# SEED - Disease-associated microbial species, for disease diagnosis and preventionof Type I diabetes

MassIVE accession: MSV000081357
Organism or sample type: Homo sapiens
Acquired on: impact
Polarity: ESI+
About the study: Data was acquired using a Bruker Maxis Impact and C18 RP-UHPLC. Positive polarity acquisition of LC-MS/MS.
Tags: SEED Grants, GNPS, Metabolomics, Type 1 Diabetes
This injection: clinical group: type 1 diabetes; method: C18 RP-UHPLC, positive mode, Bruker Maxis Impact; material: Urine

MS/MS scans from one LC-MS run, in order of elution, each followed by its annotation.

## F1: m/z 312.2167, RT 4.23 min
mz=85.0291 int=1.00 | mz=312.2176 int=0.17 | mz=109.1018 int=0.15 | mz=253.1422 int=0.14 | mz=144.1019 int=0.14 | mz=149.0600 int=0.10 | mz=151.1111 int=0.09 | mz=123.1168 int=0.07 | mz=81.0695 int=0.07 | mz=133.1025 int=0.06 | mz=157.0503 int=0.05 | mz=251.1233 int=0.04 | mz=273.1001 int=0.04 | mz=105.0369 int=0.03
[M+H]+ of CAR 10:2, C17H29NO4 (rule-based lipid annotation). The chain is known only by its carbons and double bonds.
Peak formulas, by exact mass: 312.2176: C17H30NO4+ (precursor) | 157.0503: C7H9O4+ | 151.1111: C10H15O+ | 149.0600: C9H9O2+ | 144.1019: C7H14NO2+ | 123.1168: C9H15+ | 109.1018: C8H13+ | 85.0291: C4H5O2+ | 81.0695: C6H9+

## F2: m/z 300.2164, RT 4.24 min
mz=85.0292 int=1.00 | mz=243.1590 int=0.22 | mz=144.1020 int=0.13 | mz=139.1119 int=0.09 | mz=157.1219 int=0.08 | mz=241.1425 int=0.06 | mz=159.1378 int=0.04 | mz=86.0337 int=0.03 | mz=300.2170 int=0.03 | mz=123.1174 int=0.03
CAR 9:1, C16H29NO4, [M+H]+; acylcarnitine by its class-specific fragments.
Peak formulas, by exact mass: 300.2170: C16H30NO4+ (precursor) | 243.1590: C13H23O4+ (loss of C3H7N) | 159.1378: C9H19O2+ | 157.1219: C9H17O2+ | 144.1020: C7H14NO2+ | 139.1119: C9H15O+ | 85.0292: C4H5O2+

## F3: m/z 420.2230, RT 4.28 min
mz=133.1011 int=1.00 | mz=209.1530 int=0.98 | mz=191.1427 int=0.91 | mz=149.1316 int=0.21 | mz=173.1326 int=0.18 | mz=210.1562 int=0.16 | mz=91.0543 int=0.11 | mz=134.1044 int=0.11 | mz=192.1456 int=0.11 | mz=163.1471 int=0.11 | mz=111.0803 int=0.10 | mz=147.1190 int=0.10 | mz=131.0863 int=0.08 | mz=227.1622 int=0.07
C19H34NO9+; most likely C19H30O9 as [M+NH4]+. No structure assigned. Estimated probability 0.97.
Peak formulas, by exact mass: 191.1427: C13H19O+ | 173.1326: C13H17+ | 133.1011: C10H13+ | 131.0863: C10H11+ | 111.0803: C7H11O+ | 91.0543: C7H7+

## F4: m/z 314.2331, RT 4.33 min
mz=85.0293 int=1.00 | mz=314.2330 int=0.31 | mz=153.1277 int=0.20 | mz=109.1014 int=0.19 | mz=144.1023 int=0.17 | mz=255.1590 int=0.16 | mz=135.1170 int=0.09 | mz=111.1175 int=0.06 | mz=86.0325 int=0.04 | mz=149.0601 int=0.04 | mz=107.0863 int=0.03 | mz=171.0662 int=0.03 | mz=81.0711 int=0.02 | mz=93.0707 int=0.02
acylcarnitine; CAR 10:1; C17H31NO4; [M+H]+. Double-bond position and branching are not determined.
Peak formulas, by exact mass: 314.2330: C17H32NO4+ (precursor) | 255.1590: C14H23O4+ (loss of C3H9N) | 153.1277: C10H17O+ | 144.1023: C7H14NO2+ | 135.1170: C10H15+ | 111.1175: C8H15+ | 109.1014: C8H13+ | 85.0293: C4H5O2+

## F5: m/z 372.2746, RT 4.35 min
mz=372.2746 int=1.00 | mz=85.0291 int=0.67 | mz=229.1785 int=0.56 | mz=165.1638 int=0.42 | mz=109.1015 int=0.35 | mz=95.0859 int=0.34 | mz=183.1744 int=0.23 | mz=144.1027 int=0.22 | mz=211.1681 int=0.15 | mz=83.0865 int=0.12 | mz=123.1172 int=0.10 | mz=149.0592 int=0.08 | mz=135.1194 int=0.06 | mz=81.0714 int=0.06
[M+H]+ of CAR 13:1;O, C20H37NO5 (rule-based lipid annotation). The places of the oxygens and of any double bond are not determined.
Peak formulas, by exact mass: 372.2746: C20H38NO5+ (precursor) | 183.1744: C12H23O+ | 165.1638: C12H21+ | 149.0592: C9H9O2+ | 144.1027: C7H14NO2+ | 123.1172: C9H15+ | 109.1015: C8H13+ | 95.0859: C7H11+ | 85.0291: C4H5O2+ | 83.0865: C6H11+

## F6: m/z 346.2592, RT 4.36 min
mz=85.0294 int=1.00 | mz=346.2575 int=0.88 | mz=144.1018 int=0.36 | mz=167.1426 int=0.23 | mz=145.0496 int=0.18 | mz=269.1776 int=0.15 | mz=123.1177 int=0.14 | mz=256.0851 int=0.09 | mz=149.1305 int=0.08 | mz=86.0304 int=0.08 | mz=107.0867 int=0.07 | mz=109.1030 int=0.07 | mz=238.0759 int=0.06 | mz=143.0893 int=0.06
acylcarnitine; CAR 11:0;O; C18H35NO5; [M+H]+. Only the carbons, unsaturation and extra oxygens of the chain are known.
Peak formulas, by exact mass: 346.2575: C18H36NO5+ (precursor) | 167.1426: C11H19O+ | 145.0496: C6H9O4+ | 144.1018: C7H14NO2+ | 123.1177: C9H15+ | 107.0867: C8H11+ | 85.0294: C4H5O2+

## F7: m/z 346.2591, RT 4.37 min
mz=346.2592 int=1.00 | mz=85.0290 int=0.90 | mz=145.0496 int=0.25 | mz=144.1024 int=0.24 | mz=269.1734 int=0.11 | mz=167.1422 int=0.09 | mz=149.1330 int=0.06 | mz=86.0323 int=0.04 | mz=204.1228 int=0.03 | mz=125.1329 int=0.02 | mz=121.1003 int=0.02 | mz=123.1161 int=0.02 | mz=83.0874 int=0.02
[M+H]+ of CAR 11:0;O, C18H35NO5 (rule-based lipid annotation).
Peak formulas, by exact mass: 346.2592: C18H36NO5+ (precursor) | 149.1330: C11H17+ | 145.0496: C6H9O4+ | 144.1024: C7H14NO2+ | 85.0290: C4H5O2+

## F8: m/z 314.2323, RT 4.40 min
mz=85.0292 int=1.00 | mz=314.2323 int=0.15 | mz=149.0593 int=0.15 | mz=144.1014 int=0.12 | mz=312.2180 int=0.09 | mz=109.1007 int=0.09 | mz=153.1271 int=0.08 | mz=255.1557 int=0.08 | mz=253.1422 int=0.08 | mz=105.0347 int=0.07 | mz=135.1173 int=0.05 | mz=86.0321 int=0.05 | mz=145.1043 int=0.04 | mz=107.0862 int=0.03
The ion is C17H32NO4+. Likely class: Fatty Acyls. Estimated probability 1.00.
Peak formulas, by exact mass: 314.2323: C17H32NO4+ (precursor) | 153.1271: C10H17O+ | 149.0593: C9H9O2+ | 144.1014: C7H14NO2+ | 135.1173: C10H15+ | 109.1007: C8H13+ | 105.0347: C7H5O+ | 85.0292: C4H5O2+

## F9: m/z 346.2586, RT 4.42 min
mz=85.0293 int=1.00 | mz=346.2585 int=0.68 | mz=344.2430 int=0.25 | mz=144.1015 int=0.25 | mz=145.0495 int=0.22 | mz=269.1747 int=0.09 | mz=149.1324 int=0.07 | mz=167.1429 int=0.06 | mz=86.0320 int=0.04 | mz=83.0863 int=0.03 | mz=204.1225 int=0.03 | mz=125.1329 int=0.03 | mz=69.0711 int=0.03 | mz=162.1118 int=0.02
acylcarnitine; CAR 11:0;O; C18H35NO5; [M+H]+.
Peak formulas, by exact mass: 346.2585: C18H36NO5+ (precursor) | 269.1747: C15H25O4+ (loss of C3H11NO) | 167.1429: C11H19O+ | 149.1324: C11H17+ | 145.0495: C6H9O4+ | 144.1015: C7H14NO2+ | 85.0293: C4H5O2+

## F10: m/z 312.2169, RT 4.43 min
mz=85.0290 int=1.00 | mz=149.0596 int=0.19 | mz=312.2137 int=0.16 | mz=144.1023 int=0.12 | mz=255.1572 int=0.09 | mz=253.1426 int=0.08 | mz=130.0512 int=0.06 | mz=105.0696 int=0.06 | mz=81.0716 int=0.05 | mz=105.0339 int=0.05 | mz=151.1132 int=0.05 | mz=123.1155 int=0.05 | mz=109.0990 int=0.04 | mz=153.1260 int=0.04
acylcarnitine; CAR 10:2; C17H29NO4; [M+H]+. The chain is known only by its carbons and double bonds.
Peak formulas, by exact mass: 149.0596: C9H9O2+ | 144.1023: C7H14NO2+ | 105.0696: C8H9+ | 105.0339: C7H5O+ | 85.0290: C4H5O2+

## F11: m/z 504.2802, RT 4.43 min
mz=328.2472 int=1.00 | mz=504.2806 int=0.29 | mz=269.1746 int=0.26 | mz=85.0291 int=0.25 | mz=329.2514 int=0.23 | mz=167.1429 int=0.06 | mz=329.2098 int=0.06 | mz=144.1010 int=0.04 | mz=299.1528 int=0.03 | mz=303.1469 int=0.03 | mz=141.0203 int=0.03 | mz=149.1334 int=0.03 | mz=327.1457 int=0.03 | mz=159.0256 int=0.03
No annotation.

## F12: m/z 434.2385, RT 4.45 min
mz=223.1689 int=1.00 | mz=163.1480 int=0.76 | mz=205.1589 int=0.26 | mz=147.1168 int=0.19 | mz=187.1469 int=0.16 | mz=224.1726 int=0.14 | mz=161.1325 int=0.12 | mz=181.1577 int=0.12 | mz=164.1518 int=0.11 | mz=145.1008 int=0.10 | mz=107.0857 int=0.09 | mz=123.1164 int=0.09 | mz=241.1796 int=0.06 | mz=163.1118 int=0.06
C20H36NO9+; most likely C20H32O9 as [M+NH4]+. No structure assigned. Estimated probability 0.98.
Peak formulas, by exact mass: 241.1796: C14H25O3+ | 223.1689: C14H23O2+ | 205.1589: C14H21O+ | 163.1480: C12H19+ | 163.1118: C11H15O+ | 161.1325: C12H17+ | 147.1168: C11H15+ | 145.1008: C11H13+ | 123.1164: C9H15+ | 107.0857: C8H11+

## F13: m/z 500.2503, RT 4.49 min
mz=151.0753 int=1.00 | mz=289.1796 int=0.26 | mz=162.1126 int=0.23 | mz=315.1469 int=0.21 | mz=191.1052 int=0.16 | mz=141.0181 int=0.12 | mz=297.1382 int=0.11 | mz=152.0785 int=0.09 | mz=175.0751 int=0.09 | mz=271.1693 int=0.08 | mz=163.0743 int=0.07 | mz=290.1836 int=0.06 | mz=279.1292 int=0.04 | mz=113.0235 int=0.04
The ion is C24H38NO10+. Estimated probability 0.99.
Peak formulas, by exact mass: 289.1796: C18H25O3+ | 271.1693: C18H23O2+ | 175.0751: C11H11O2+ | 162.1126: C7H16NO3+ | 151.0753: C9H11O2+ | 141.0181: C6H5O4+

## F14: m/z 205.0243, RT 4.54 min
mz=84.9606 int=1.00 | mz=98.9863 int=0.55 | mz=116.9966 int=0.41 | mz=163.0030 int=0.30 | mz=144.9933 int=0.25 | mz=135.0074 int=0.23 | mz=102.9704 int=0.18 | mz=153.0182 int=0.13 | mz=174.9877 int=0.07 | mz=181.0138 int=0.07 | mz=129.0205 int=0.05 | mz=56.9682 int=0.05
Not annotated.

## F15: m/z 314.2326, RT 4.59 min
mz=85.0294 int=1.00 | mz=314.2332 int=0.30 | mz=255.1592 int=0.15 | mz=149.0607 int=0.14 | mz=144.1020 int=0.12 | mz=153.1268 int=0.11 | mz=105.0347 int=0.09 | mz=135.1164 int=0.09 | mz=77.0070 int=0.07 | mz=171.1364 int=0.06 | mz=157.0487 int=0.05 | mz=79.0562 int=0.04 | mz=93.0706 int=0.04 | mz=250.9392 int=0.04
acylcarnitine; CAR 10:1; C17H31NO4; [M+H]+. The chain is known only by its carbons and double bonds.
Peak formulas, by exact mass: 314.2332: C17H32NO4+ (precursor) | 255.1592: C14H23O4+ (loss of C3H9N) | 153.1268: C10H17O+ | 149.0607: C9H9O2+ | 144.1020: C7H14NO2+ | 135.1164: C10H15+ | 105.0347: C7H5O+ | 93.0706: C7H9+ | 85.0294: C4H5O2+

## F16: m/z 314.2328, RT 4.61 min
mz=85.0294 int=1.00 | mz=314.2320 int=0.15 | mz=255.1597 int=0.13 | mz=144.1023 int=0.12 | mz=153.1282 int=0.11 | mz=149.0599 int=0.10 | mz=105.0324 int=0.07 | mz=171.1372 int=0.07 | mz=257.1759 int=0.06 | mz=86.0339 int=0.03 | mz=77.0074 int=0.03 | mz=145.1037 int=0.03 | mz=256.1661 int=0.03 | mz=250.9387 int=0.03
CAR 10:1, C17H31NO4, [M+H]+; acylcarnitine by its class-specific fragments.
Peak formulas, by exact mass: 314.2320: C17H32NO4+ (precursor) | 257.1759: C14H25O4+ (loss of C3H7N) | 255.1597: C14H23O4+ (loss of C3H9N) | 153.1282: C10H17O+ | 149.0599: C9H9O2+ | 144.1023: C7H14NO2+ | 85.0294: C4H5O2+

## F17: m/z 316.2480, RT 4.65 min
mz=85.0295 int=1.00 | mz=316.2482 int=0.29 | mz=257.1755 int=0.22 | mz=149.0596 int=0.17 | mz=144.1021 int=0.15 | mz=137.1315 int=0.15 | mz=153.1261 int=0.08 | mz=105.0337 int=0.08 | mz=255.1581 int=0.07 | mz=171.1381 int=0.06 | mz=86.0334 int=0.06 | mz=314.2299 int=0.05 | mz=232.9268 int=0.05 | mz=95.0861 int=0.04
Level 3: CAR 10:0 | C17H33NO4 | [M+H]+.
Peak formulas, by exact mass: 316.2482: C17H34NO4+ (precursor) | 257.1755: C14H25O4+ (loss of C3H9N) | 171.1381: C10H19O2+ | 149.0596: C9H9O2+ | 144.1021: C7H14NO2+ | 105.0337: C7H5O+ | 95.0861: C7H11+ | 85.0295: C4H5O2+

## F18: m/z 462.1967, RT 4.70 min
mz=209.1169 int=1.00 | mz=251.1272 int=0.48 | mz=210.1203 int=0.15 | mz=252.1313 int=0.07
C20H32NO11+; most likely C20H28O11 as [M+NH4]+. No structure assigned. Estimated probability 0.99.
Peak formulas, by exact mass: 209.1169: C12H17O3+

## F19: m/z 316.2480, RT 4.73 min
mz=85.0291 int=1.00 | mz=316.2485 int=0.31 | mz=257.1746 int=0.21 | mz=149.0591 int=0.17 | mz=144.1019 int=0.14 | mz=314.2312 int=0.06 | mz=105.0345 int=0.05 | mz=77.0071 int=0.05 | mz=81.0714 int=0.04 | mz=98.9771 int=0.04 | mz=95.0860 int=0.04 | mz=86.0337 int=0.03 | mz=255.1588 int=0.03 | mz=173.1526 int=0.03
[M+H]+ of CAR 10:0, C17H33NO4 (rule-based lipid annotation). Branching and the place of the chain on the backbone are not determined.
Peak formulas, by exact mass: 316.2485: C17H34NO4+ (precursor) | 257.1746: C14H25O4+ (loss of C3H9N) | 149.0591: C9H9O2+ | 144.1019: C7H14NO2+ | 105.0345: C7H5O+ | 85.0291: C4H5O2+

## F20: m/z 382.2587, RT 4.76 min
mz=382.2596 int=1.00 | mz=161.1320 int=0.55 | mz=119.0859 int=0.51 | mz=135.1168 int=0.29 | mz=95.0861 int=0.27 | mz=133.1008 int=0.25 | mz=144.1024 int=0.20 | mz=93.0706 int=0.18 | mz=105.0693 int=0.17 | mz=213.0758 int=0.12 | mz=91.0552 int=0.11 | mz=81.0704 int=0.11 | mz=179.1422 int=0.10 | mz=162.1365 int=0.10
The ion is C21H36NO5+. Estimated probability 0.99.
Peak formulas, by exact mass: 382.2596: C21H36NO5+ (precursor) | 213.0758: C10H13O5+ | 161.1320: C12H17+ | 144.1024: C7H14NO2+ | 135.1168: C10H15+ | 133.1008: C10H13+ | 119.0859: C9H11+ | 105.0693: C8H9+ | 95.0861: C7H11+ | 93.0706: C7H9+ | 91.0552: C7H7+ | 81.0704: C6H9+

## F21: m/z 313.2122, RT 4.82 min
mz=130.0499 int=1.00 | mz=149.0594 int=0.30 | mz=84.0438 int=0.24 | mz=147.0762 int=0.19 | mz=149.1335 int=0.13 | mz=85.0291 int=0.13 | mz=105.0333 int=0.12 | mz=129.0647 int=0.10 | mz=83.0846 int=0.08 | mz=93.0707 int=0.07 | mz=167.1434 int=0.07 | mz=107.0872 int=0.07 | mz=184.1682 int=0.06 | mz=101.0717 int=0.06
The ion is C16H29N2O4+. Estimated probability 1.00.
Peak formulas, by exact mass: 167.1434: C11H19O+ | 149.1335: C11H17+ | 149.0594: C9H9O2+ | 147.0762: C5H11N2O3+ | 130.0499: C5H8NO3+ | 105.0333: C7H5O+ | 101.0717: C4H9N2O+ | 93.0707: C7H9+ | 85.0291: C4H5O2+ | 84.0438: C4H6NO+

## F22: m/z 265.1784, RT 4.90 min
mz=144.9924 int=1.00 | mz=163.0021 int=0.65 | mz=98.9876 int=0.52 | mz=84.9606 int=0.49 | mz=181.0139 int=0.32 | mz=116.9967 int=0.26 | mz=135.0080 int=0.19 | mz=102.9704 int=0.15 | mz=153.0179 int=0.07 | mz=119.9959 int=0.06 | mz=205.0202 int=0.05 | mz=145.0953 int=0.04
Unknown.

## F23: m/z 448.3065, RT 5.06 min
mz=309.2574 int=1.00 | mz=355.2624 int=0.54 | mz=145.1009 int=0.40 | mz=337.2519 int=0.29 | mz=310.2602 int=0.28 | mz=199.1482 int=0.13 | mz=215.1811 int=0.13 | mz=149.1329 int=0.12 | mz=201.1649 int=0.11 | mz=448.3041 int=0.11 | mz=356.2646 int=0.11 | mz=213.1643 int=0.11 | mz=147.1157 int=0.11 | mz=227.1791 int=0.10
The ion is C26H42NO5+. Likely class: Steroids and steroid derivatives. Estimated probability 1.00.
Peak formulas, by exact mass: 448.3041: C26H42NO5+ (precursor) | 355.2624: C24H35O2+ (loss of C2H7NO3) | 337.2519: C24H33O+ | 309.2574: C23H33+ | 227.1791: C17H23+ | 213.1643: C16H21+ | 201.1649: C15H21+ | 199.1482: C15H19+ | 149.1329: C11H17+ | 145.1009: C11H13+

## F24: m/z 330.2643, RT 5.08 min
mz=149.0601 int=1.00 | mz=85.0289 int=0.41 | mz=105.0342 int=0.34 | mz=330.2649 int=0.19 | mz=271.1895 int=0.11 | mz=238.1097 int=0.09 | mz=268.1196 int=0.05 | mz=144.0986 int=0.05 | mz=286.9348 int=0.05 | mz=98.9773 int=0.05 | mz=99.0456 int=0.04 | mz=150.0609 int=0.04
The ion is C18H36NO4+. Likely class: Fatty Acyls. Estimated probability 0.98.
Peak formulas, by exact mass: 330.2649: C18H36NO4+ (precursor) | 149.0601: C9H9O2+ | 105.0342: C7H5O+ | 85.0289: C4H5O2+

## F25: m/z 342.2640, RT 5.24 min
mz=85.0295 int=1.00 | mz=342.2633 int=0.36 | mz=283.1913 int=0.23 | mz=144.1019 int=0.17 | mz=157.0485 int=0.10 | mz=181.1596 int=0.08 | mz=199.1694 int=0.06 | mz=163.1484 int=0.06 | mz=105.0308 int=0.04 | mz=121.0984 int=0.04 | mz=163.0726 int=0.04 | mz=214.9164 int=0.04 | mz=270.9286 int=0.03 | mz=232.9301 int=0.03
Fragments are those of a acylcarnitine. Mass fits CAR 12:1, C19H35NO4, as [M+H]+.
Peak formulas, by exact mass: 342.2633: C19H36NO4+ (precursor) | 283.1913: C16H27O4+ (loss of C3H9N) | 199.1694: C12H23O2+ | 181.1596: C12H21O+ | 163.1484: C12H19+ | 144.1019: C7H14NO2+ | 85.0295: C4H5O2+

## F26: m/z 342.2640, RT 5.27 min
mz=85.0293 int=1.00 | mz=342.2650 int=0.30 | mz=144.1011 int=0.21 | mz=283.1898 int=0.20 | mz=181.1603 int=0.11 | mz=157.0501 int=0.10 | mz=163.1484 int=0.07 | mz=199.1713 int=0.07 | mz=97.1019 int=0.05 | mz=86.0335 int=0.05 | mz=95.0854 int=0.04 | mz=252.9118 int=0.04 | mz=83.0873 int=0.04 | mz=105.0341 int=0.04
Level 3: CAR 12:1 | C19H35NO4 | [M+H]+. Double-bond position and branching are not determined.
Peak formulas, by exact mass: 342.2650: C19H36NO4+ (precursor) | 283.1898: C16H27O4+ (loss of C3H9N) | 163.1484: C12H19+ | 157.0501: C7H9O4+ | 97.1019: C7H13+ | 95.0854: C7H11+ | 85.0293: C4H5O2+

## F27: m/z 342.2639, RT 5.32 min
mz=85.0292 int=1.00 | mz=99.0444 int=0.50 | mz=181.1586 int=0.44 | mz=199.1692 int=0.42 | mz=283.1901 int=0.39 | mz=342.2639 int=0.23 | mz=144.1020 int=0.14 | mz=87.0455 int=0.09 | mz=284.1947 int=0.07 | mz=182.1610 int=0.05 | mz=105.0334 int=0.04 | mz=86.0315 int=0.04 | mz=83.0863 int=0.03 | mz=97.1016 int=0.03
acylcarnitine; CAR 12:1; C19H35NO4; [M+H]+. Double-bond position and branching are not determined.
Peak formulas, by exact mass: 342.2639: C19H36NO4+ (precursor) | 283.1901: C16H27O4+ (loss of C3H9N) | 199.1692: C12H23O2+ | 181.1586: C12H21O+ | 144.1020: C7H14NO2+ | 105.0334: C7H5O+ | 99.0444: C5H7O2+ | 85.0292: C4H5O2+

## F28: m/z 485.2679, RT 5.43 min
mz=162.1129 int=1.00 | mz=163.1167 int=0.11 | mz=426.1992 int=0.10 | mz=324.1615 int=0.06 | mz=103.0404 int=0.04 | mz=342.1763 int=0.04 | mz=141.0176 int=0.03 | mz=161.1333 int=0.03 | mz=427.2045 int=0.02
Unknown.

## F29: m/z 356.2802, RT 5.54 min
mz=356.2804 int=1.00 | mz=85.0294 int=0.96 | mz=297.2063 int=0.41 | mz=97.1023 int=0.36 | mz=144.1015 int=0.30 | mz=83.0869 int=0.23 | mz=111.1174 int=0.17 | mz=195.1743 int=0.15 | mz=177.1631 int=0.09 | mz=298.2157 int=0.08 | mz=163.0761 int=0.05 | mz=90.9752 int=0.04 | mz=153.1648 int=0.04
CAR 13:1, C20H37NO4, [M+H]+; acylcarnitine by its class-specific fragments. The chain is known only by its carbons and double bonds.
Peak formulas, by exact mass: 356.2804: C20H38NO4+ (precursor) | 297.2063: C17H29O4+ (loss of C3H9N) | 195.1743: C13H23O+ | 163.0761: C10H11O2+ | 153.1648: C11H21+ | 144.1015: C7H14NO2+ | 111.1174: C8H15+ | 97.1023: C7H13+ | 85.0294: C4H5O2+

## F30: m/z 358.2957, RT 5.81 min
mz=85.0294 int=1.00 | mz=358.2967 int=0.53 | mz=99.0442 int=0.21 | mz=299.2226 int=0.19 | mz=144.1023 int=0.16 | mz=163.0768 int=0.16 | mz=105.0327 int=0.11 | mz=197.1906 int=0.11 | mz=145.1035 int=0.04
CAR 13:0, C20H39NO4, [M+H]+; acylcarnitine by its class-specific fragments.
Peak formulas, by exact mass: 358.2967: C20H40NO4+ (precursor) | 299.2226: C17H31O4+ (loss of C3H9N) | 197.1906: C13H25O+ | 144.1023: C7H14NO2+ | 99.0442: C5H7O2+ | 85.0294: C4H5O2+
